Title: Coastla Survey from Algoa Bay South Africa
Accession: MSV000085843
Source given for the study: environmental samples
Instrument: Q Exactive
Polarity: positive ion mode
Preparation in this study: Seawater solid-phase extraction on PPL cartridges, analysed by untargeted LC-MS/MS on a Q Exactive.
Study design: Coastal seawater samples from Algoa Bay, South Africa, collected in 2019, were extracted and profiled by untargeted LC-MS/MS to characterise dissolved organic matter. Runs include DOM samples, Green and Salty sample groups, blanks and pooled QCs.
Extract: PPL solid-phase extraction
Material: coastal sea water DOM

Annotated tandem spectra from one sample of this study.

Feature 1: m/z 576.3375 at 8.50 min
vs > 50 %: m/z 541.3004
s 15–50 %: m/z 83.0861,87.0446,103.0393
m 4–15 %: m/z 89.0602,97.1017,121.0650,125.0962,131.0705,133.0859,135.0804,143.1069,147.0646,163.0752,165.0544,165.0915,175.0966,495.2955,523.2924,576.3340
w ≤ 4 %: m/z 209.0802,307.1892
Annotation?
Fragments: 541.3004 C28H45O10+, 103.0393 C4H7O3+, 83.0861 C6H11+. C28H50NO11+; most likely C28H46O11 as [M+NH4]+. No structure assigned. Confidence 0.99.

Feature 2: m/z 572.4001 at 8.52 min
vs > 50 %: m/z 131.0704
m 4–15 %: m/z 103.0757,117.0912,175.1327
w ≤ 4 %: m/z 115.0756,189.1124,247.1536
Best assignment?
C27H58NO11+; most likely C27H54O11 as [M+NH4]+. No structure assigned. Confidence 0.99.
Structure candidates for C27H54O11 [M+NH4]+, most likely first: CC(O)COC(C)COC(C)COC(C)COC(C)COC(C)COC(C)COC(C)COC(C)C(=O)O (in silico): 0.21; CC(O)COC(C)COC(C)COC(C)C(=O)OC(C)COC(C)COC(C)COC(C)COC(C)CO: 0.06; CC(O)COC(C)COC(C)COC(C)COC(C)COC(C)COC(C)COC(C)COCCC(=O)O: 0.04; not listed: 0.69

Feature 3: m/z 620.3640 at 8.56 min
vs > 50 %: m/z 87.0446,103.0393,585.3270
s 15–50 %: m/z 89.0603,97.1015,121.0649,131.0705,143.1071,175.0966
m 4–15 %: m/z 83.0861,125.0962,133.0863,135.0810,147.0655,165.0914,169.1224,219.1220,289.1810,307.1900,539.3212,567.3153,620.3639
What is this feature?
Fragments: 585.3270 C30H49O11+, 103.0393 C4H7O3+, 97.1015 C7H13+, 87.0446 C4H7O2+. C30H54NO12+; most likely C30H50O12 as [M+NH4]+. No structure assigned. Confidence 0.99.

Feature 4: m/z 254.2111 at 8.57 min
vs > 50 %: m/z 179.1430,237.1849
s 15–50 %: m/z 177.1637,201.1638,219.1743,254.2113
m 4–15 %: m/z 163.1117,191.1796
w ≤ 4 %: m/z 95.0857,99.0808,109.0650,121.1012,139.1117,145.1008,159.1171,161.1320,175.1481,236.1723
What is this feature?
The ion is C15H28NO2+. Confidence 1.00.

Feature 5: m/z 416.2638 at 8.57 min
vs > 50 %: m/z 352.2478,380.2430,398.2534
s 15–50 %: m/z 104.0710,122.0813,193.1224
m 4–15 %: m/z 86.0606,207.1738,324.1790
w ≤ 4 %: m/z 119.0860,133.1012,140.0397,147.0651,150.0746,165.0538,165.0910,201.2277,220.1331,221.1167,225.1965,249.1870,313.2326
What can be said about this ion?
The ion is C21H38NO7+. Confidence 0.94.

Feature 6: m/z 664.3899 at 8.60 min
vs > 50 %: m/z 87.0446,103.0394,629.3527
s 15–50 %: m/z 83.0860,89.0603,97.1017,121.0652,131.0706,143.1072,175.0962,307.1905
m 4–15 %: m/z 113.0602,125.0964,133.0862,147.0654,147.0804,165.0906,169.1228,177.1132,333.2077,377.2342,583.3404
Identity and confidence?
Assigned ions: 103.0394 C4H7O3+, 87.0446 C4H7O2+. C32H58NO13+; most likely C32H54O13 as [M+NH4]+. No structure assigned. Confidence 0.99.

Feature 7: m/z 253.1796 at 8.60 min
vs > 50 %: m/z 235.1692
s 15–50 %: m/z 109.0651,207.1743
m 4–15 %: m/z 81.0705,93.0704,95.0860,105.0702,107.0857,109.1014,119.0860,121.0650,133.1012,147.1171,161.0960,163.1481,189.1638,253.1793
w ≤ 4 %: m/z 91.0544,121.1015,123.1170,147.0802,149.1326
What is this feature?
The ion is C15H25O3+. Confidence 1.00.

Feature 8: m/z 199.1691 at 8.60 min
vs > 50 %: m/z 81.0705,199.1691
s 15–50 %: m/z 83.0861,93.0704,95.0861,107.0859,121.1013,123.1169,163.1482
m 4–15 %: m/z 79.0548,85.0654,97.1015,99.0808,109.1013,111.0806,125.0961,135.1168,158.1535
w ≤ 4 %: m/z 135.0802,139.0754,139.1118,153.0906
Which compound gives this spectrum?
The ion is C12H23O2+. Confidence 1.00.

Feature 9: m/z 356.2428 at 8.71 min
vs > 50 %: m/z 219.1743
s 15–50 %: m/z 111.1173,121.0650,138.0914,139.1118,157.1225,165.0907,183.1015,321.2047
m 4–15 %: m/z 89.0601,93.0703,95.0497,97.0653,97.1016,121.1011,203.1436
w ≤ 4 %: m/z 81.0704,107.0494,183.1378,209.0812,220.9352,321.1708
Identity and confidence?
Fragment formulas: 219.1743 C15H23O+, 139.1118 C9H15O+. C19H34NO5+; most likely C19H30O5 as [M+NH4]+. No structure assigned. Confidence 0.91.

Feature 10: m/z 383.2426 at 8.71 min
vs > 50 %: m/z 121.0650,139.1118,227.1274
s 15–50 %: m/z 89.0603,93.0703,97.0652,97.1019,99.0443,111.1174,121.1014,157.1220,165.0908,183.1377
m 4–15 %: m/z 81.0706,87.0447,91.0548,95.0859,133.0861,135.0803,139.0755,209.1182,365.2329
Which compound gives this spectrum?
C21H35O6+; most likely C21H34O6 as [M+H]+. No structure assigned. Confidence 0.97.

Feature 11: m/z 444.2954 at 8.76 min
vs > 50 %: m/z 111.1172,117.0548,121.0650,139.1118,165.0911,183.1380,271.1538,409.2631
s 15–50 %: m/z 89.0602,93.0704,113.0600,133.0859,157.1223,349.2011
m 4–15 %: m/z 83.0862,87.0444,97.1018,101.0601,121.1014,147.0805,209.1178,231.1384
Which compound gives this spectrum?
C23H42NO7+; most likely C23H38O7 as [M+NH4]+. No structure assigned. Confidence 0.97.

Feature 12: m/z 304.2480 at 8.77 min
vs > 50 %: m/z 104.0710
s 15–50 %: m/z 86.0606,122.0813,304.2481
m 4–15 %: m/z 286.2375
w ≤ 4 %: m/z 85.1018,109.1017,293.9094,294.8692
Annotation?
Peaks explained: 286.2375 C16H32NO3+, 122.0813 C4H12NO3+, 104.0710 C4H10NO2+, 86.0606 C4H8NO+. C16H34NO4+; most likely C16H33NO4 as [M+H]+. No structure assigned. Confidence 0.97.
Structure candidates for C16H33NO4 [M+H]+, most likely first: [2-amino-3-hydroxy-2-(hydroxymethyl)propyl] dodecanoate, CCCCCCCCCCCC(=O)OCC(N)(CO)CO: 0.06; N-[1,3-dihydroxy-2-(hydroxymethyl)propan-2-yl]dodecanamide, CCCCCCCCCCCC(=O)NC(CO)(CO)CO: 0.04; not listed: 0.90

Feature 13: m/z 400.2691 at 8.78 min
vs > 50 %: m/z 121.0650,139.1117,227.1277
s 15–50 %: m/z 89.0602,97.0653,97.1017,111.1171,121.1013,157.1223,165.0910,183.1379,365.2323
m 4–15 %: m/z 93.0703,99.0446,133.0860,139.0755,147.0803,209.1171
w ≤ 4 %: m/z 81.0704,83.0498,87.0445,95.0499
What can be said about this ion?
Assigned ions: 227.1277 C12H19O4+, 139.1117 C9H15O+. The ion is C21H38NO6+. Confidence 0.99.

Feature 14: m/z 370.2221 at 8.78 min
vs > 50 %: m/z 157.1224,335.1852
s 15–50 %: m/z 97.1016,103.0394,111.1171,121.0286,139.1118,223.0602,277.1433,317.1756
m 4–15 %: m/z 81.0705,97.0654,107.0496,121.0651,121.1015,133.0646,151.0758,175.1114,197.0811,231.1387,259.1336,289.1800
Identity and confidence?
Peaks explained: 335.1852 C19H27O5+, 277.1433 C16H21O4+, 157.1224 C9H17O2+, 139.1118 C9H15O+. C19H32NO6+; most likely C19H28O6 as [M+NH4]+. No structure assigned. Confidence 0.97.

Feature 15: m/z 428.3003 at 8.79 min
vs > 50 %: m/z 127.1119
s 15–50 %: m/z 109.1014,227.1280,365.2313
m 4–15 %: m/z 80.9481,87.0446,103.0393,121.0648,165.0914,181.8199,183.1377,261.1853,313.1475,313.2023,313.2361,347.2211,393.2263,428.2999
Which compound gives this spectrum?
Main product ions: 127.1119 C8H15O+, 109.1014 C8H13+. The ion is C23H42NO6+. Confidence 0.99.

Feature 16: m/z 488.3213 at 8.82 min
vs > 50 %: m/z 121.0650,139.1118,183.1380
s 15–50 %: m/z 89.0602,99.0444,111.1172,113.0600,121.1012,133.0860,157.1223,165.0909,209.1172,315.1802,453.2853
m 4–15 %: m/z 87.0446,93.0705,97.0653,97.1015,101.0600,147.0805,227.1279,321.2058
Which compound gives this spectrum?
Fragments: 453.2853 C25H41O7+, 183.1380 C11H19O2+, 139.1118 C9H15O+, 121.0650 C8H9O+. C25H46NO8+; most likely C25H42O8 as [M+NH4]+. No structure assigned. Confidence 0.99.

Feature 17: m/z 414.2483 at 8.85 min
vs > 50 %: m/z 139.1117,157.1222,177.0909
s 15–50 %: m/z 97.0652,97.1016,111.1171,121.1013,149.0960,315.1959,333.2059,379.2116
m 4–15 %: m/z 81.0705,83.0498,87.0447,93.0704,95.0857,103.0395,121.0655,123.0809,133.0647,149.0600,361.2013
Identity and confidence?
The ion is C21H36NO7+. Confidence 0.99.

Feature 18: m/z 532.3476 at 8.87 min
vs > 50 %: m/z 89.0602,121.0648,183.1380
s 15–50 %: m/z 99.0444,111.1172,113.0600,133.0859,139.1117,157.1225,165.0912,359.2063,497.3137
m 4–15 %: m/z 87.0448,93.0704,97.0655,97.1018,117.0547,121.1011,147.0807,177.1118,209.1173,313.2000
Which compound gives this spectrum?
Fragment formulas: 497.3137 C27H45O8+, 183.1380 C11H19O2+, 121.0648 C8H9O+, 89.0602 C4H9O2+. C27H50NO9+; most likely C27H46O9 as [M+NH4]+. No structure assigned. Confidence 0.93.

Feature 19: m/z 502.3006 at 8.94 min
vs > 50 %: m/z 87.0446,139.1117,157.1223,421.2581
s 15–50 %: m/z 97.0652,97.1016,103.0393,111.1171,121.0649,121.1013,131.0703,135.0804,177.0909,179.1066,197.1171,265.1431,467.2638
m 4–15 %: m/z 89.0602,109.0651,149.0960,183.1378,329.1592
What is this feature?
C25H44NO9+; most likely C25H40O9 as [M+NH4]+. No structure assigned. Confidence 0.94.

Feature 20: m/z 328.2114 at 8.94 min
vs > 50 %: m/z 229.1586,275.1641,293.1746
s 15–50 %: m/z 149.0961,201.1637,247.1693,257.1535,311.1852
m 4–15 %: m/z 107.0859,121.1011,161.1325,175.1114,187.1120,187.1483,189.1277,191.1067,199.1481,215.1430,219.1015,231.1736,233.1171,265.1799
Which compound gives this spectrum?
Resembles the [M+NH4]+ spectrum of Isolactarorufin (CC1(C)CC2C(C1)C(C)(O)C13CC1(COC3=O)C2O, m/z 284.1856); the precursor differs by +C2H4O. So [M+NH4]+ of C17H26O5. The link is tentative.

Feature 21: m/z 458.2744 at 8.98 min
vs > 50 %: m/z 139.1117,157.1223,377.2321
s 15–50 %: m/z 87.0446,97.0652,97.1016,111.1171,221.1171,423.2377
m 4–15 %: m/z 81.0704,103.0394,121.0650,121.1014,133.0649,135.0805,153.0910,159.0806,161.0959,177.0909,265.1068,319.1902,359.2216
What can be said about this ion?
C23H40NO8+; most likely C23H36O8 as [M+NH4]+. No structure assigned. Confidence 0.94.

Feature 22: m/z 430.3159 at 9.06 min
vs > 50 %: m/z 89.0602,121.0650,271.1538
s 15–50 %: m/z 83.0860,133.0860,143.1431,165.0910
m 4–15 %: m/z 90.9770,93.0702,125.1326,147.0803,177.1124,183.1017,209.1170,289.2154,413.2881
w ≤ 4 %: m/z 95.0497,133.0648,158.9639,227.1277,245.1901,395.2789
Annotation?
Assigned ions: 271.1538 C14H23O5+, 165.0910 C10H13O2+, 121.0650 C8H9O+, 83.0860 C6H11+. The ion is C23H44NO6+. Confidence 1.00.

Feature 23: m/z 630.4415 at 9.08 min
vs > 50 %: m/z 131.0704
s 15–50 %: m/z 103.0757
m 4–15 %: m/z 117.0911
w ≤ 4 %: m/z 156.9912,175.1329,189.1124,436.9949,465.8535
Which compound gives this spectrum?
Main product ions: 131.0704 C6H11O3+, 103.0757 C5H11O2+. C30H64NO12+; most likely C30H60O12 as [M+NH4]+. No structure assigned. Confidence 0.96.
Structure candidates for C30H60O12 [M+NH4]+, most likely first: CC(O)COC(C)COC(C)COC(C)COC(C)COC(C)COC(C)COC(C)COC(C)COC(C)C(=O)O (in silico): 0.09; CC(O)COC(C)COC(C)COC(C)COC(C)COC(C)COC(C)COC(C)COC(C)COCCC(=O)O: 0.06; not listed: 0.85

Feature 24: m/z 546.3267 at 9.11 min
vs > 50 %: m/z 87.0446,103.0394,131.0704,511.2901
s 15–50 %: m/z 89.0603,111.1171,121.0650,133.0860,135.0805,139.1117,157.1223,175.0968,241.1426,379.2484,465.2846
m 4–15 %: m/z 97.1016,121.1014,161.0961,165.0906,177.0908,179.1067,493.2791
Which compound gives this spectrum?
Peaks explained: 511.2901 C27H43O9+, 465.2846 C26H41O7+, 139.1117 C9H15O+, 131.0704 C6H11O3+, 103.0394 C4H7O3+, 87.0446 C4H7O2+. C27H48NO10+; most likely C27H44O10 as [M+NH4]+. No structure assigned. Confidence 0.97.

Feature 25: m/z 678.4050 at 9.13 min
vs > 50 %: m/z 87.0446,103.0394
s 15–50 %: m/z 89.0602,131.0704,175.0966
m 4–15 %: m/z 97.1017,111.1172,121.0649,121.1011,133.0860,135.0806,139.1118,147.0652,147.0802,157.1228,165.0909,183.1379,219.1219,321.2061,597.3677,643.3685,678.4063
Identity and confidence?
C33H60NO13+; most likely C33H56O13 as [M+NH4]+. No structure assigned. Confidence 0.97.
